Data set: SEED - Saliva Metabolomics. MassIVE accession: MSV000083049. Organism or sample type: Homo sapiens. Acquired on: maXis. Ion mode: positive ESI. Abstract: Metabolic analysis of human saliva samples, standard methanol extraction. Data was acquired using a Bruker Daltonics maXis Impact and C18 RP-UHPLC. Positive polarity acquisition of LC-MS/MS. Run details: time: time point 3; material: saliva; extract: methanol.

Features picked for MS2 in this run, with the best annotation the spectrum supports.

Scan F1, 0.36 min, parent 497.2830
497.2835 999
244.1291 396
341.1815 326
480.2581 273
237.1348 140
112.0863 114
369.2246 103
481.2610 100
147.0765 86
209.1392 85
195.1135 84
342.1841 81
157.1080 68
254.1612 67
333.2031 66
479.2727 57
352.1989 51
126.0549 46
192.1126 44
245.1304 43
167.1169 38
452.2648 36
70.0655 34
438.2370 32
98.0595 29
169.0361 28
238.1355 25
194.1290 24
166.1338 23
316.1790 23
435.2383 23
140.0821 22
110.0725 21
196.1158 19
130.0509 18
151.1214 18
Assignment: Likely formula C21H36N8O6 ([M+H]+, ion C21H37N8O6+). Class: Polypeptides. (p = 0.99).
Chance of each structure for C21H36N8O6 [M+H]+: N=C(N)NCCCC(N)C(=O)N1CCCC1C(=O)N1CCCC1C(=O)NC(CCC(N)=O)C(=O)O (in silico), p=0.11; none of these, p=0.89
Peak assignments: 70.0655 C4H8N+; 98.0595 C5H8NO+; 112.0863 C5H10N3+; 126.0549 C6H8NO2+; 140.0821 C6H10N3O+; 147.0765 C5H11N2O3+; 157.1080 C6H13N4O+; 166.1338 C9H16N3+; 167.1169 C9H15N2O+; 192.1126 C10H14N3O+; 194.1290 C10H16N3O+; 209.1392 C10H17N4O+; 237.1348 C11H17N4O2+; 254.1612 C11H20N5O2+; 341.1815 C15H25N4O5+; 479.2727 C21H35N8O5+ loss of H2O; 480.2581 C21H34N7O6+ loss of NH3; 497.2835 C21H37N8O6+ precursor

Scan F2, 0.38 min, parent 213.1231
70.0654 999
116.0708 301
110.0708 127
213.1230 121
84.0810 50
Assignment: The ion is C10H17N2O3+. Class: Carboxylic acids and derivatives. May be an in-source fragment. (p = 1.00).
Peak assignments: 70.0654 C4H8N+; 84.0810 C5H10N+; 116.0708 C5H10NO2+ loss of C5H7NO; 213.1230 C10H17N2O3+ precursor

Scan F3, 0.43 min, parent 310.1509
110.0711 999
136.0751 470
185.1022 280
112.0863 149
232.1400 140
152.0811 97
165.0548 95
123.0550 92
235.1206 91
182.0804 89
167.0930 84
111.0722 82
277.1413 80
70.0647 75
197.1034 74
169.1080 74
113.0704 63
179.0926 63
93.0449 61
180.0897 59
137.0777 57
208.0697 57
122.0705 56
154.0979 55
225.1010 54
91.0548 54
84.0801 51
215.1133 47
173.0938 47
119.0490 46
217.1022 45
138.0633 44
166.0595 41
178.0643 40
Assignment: Likely formula C13H19N5O4 ([M+H]+, ion C13H20N5O4+). (p = 0.97).
Chance of each structure for C13H19N5O4 [M+H]+: O=C(O)CNC(=O)C(Cc1cnc[nH]1)NC(=O)C1CCCN1, p=0.10; NC(Cc1cnc[nH]1)C(=O)NCC(=O)N1CCCC1C(=O)O, p=0.04; none of these, p=0.86
Peak assignments: 70.0647 C4H8N+; 84.0801 C5H10N+; 91.0548 C7H7+; 93.0449 C5H5N2+; 110.0711 C5H8N3+; 112.0863 C5H10N3+; 113.0704 C5H9N2O+; 119.0490 C8H7O+; 122.0705 C6H8N3+; 123.0550 C6H7N2O+; 136.0751 C8H10NO+; 152.0811 C7H10N3O+; 165.0548 C9H9O3+; 167.0930 C7H11N4O+; 169.1080 C7H13N4O+; 179.0926 C8H11N4O+; 182.0804 C9H12NO3+; 185.1022 C7H13N4O2+; 197.1034 C8H13N4O2+; 208.0697 C9H10N3O3+; 215.1133 C8H15N4O3+ loss of C5H5NO

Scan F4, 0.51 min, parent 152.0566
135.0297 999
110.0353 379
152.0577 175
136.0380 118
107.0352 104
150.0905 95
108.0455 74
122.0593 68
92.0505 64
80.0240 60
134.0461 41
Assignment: The ion is C5H6N5O+. Class: Imidazopyrimidines. (p = 1.00).
Peak assignments: 80.0240 C3H2N3+ loss of C2H4N2O; 107.0352 C4H3N4+ loss of CH3NO; 110.0353 C4H4N3O+ loss of CH2N2; 134.0461 C5H4N5+ loss of H2O; 135.0297 C5H3N4O+ loss of NH3; 136.0380 C5H4N4O+•; 152.0577 C5H6N5O+ precursor

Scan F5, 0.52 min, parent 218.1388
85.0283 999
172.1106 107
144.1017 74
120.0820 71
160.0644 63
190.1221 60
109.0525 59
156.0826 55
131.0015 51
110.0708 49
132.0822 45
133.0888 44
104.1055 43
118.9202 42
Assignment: The ion is C10H20NO4+. (p = 0.99).
Peak assignments: 85.0283 C4H5O2+; 144.1017 C7H14NO2+ loss of C3H6O2
